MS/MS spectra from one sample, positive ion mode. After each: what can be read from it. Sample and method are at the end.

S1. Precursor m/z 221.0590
strong (>30%): 186.0902 [C10H10N4+•] 221.0590 [C10H10ClN4+ (precursor)]
medium (5-30%): 185.0823 [C10H9N4+ (HCl lost)]
weak (<5%): 58.0656 90.9767 108.0682 119.0492 178.1226 187.0937
-> C10H10ClN4+; most likely C10H9ClN4 as [M+H]+. No structure assigned. Retention 51 s.
Structure candidates for C10H9ClN4 [M+H]+, most likely first: 4-N-(5-chloropyrimidin-2-yl)benzene-1,4-diamine, Nc1ccc(Nc2ncc(Cl)cn2)cc1 0.27; Nc1ccc(Nc2nccc(Cl)n2)cc1 (in silico) 0.12; 4-N-(6-chloropyridazin-3-yl)benzene-1,4-diamine, Nc1ccc(Nc2ccc(Cl)nn2)cc1 0.03; none of these 0.58

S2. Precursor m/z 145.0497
strong (>30%): 71.0495 [C4H7O+ (C2H2O3 lost)] 84.9598 99.0441 [C5H7O2+ (CH2O2 lost)] 100.1121 127.0390 [C6H7O3+ (H2O lost)]
medium (5-30%): 53.0391 [C4H5+ (C2H4O4 lost)] 55.0548 [C4H7+ (C2H2O4 lost)] 57.0340 [C3H5O+ (C3H4O3 lost)] 70.0655 81.0337 [C5H5O+ (CH2O2 + H2O lost)] 81.0701 83.0493 [C5H7O+ (CH2O3 lost)] 84.0445 85.0285 [C4H5O2+ (C2H4O2 lost)] 86.0602 98.0601 100.0758 102.9703 121.9662 126.0550 128.0706 145.0497 [C6H9O4+ (precursor)]
-> The ion is C6H9O4+. Retention 49 s.

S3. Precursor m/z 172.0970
strong (>30%): 100.1121 [C6H14N+ (C2O3 lost)] 126.0550 [C6H8NO2+ (C2H6O lost)]
medium (5-30%): 55.0548 [C4H7+] 67.0546 [C5H7+] 72.0447 [C3H6NO+] 72.0810 [C4H10N+] 81.0700 [C6H9+ (C2H5NO3 lost)] 84.9597 95.0492 [C6H7O+ (C2H7NO2 lost)] 95.0855 [C7H11+ (CH3NO3 lost)] 101.1155 109.1012 111.0440 [C6H7O2+ (C2H7NO lost)] 127.0390 [C6H7O3+ (C2H7N lost)] 128.1433 130.9664 131.9299 138.0550 [C7H8NO2+ (CH6O lost)] 144.0657 [C6H10NO3+ (C2H4 lost)] 148.9771 149.9405 172.0970 [C8H14NO3+ (precursor)]
-> The ion is C8H14NO3+. Retention 45 s.

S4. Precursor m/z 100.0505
strong (>30%): 73.0400 [C2H5N2O+ (HCN lost)] 100.0506 [C3H6N3O+ (precursor)]
medium (5-30%): 55.0548 57.0453 [C2H5N2+ (HNCO lost)] 82.0653 83.0242 [C3H3N2O+ (NH3 lost)] 83.0493
weak (<5%): 56.0136 [C2H2NO+ (CH4N2 lost)] 56.9654 69.0339 72.0560
-> C3H6N3O+; most likely C3H5N3O as [M+H]+. No structure assigned. Retention 35 s.
Structure candidates for C3H5N3O [M+H]+, most likely first: cyanomethylurea, N#CCNC(N)=O 0.13; 5-amino-1H-imidazol-4-ol, Nc1[nH]cnc1O 0.07; N=C1OC(=N)C1N (in silico) 0.06; 4-amino-1,3-dihydroimidazol-2-one, Nc1c[nH]c(=O)[nH]1 0.05; 2,5-dihydro-1H-1,3,5-triazin-6-one, O=C1NC=NCN1 0.05; none of these 0.64

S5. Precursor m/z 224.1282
strong (>30%): 93.0700 [C7H9+] 165.0548 [C9H9O3+ (C3H9N lost)] 224.1284 [C12H18NO3+ (precursor)]
medium (5-30%): 58.0657 [C3H8N+] 79.0545 [C6H7+] 81.0337 [C5H5O+] 110.0602 [C6H8NO+] 121.0649 [C8H9O+] 126.0550 [C6H8NO2+ (C6H10O lost)] 149.0236 155.9749 156.9828 159.9459 166.0583 177.9564 179.1071 [C11H15O2+ (CH3NO lost)] 185.0823 186.0901 200.9726 206.0813 207.1124 208.0977 [C11H14NO3+ (CH4 lost)]
-> The ion is C12H18NO3+. Retention 52 s.

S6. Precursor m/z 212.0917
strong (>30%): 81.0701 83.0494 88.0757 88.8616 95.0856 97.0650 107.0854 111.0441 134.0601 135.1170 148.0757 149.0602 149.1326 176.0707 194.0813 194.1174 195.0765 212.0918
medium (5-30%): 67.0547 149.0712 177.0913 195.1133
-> Unassigned. Retention 27 s.

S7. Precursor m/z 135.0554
strong (>30%): 107.0604 [C6H7N2+ (CO lost)] 135.0553 [C7H7N2O+ (precursor)]
medium (5-30%): 73.0651 80.0497 [C5H6N+ (C2HNO lost)]
weak (<5%): 55.9349 59.0496 73.0287 78.9972 89.0598 90.9476 91.0543 106.9919 108.0637 108.0808 125.0026
-> The ion is C7H7N2O+. Retention 52 s.

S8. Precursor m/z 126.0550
strong (>30%): 84.9598 108.0444 [C6H6NO+ (H2O lost)] 126.0550 [C6H8NO2+ (precursor)]
medium (5-30%): 80.0497 [C5H6N+ (CH2O2 lost)] 81.0337 [C5H5O+ (CH3NO lost)] 109.0285 [C6H5O2+ (NH3 lost)]
weak (<5%): 102.9703 109.0478
-> C6H8NO2+; most likely C6H7NO2 as [M+H]+. No structure assigned. Likely class: Phenols. Retention 29 s.
Structure candidates for C6H7NO2 [M+H]+, most likely first: 4-aminobenzene-1,3-diol, Nc1ccc(O)cc1O 0.11; 4-Aminocatechol, Nc1ccc(O)c(O)c1 0.11; 3-aminobenzene-1,2-diol, Nc1cccc(O)c1O 0.07; 2-aminobenzene-1,3-diol, Nc1c(O)cccc1O 0.05; aminohydroquinone, Nc1cc(O)ccc1O 0.04; none of these 0.62

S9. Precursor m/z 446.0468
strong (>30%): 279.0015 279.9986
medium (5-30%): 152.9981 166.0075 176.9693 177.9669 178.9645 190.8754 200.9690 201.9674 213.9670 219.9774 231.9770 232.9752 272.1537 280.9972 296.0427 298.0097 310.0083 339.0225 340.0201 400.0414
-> Unassigned. Retention 15 s.

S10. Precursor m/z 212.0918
strong (>30%): 80.0498 [C5H6N+] 81.0338 [C5H5O+] 81.0701 [C6H9+] 83.0492 [C5H7O+] 88.0757 [C4H10NO+] 89.0597 [C4H9O2+] 95.0491 [C6H7O+] 95.0854 [C7H11+] 107.0855 [C8H11+] 110.0601 [C6H8NO+] 111.0441 [C6H7O2+] 121.1011 [C9H13+ (CHNO4 lost)] 134.0602 [C8H8NO+ (C2H6O3 lost)] 135.1169 137.0599 [C8H9O2+ (C2H5NO2 lost)] 139.0753 [C8H11O2+ (C2H3NO2 lost)] 148.0759 [C9H10NO+ (CH2O2 + H2O lost)] 166.0860 [C9H12NO2+ (CH2O2 lost)] 185.0710 194.0812 [C10H12NO3+ (H2O lost)] 195.0762 212.0919 [C10H14NO4+ (precursor)]
-> C10H14NO4+; most likely C10H13NO4 as [M+H]+. No structure assigned. Retention 9 s.

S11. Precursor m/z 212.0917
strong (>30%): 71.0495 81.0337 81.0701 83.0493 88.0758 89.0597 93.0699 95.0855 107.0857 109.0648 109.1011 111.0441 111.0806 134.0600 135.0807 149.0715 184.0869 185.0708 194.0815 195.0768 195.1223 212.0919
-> No annotation. Retention 50 s.

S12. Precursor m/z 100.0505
strong (>30%): 73.0399 [C2H5N2O+ (HCN lost)] 100.0505 [C3H6N3O+ (precursor)]
medium (5-30%): 55.0548 57.0452 [C2H5N2+ (HNCO lost)] 82.0652 83.0241 [C3H3N2O+ (NH3 lost)] 83.0493
weak (<5%): 56.0136 [C2H2NO+ (CH4N2 lost)] 72.0810
-> C3H6N3O+; most likely C3H5N3O as [M+H]+. No structure assigned. Retention 11 s.
Structure candidates for C3H5N3O [M+H]+, most likely first: cyanomethylurea, N#CCNC(N)=O 0.13; 5-amino-1H-imidazol-4-ol, Nc1[nH]cnc1O 0.07; N=C1OC(=N)C1N (in silico) 0.06; 4-amino-1,3-dihydroimidazol-2-one, Nc1c[nH]c(=O)[nH]1 0.05; 2,5-dihydro-1H-1,3,5-triazin-6-one, O=C1NC=NCN1 0.05; none of these 0.64

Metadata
Instrument: Q Exactive
Study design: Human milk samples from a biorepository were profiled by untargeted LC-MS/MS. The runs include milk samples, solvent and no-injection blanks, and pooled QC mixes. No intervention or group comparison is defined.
Method: pooled QC mix
Run type: pooled QC
Keywords: Human milk, Breastmilk
Accession: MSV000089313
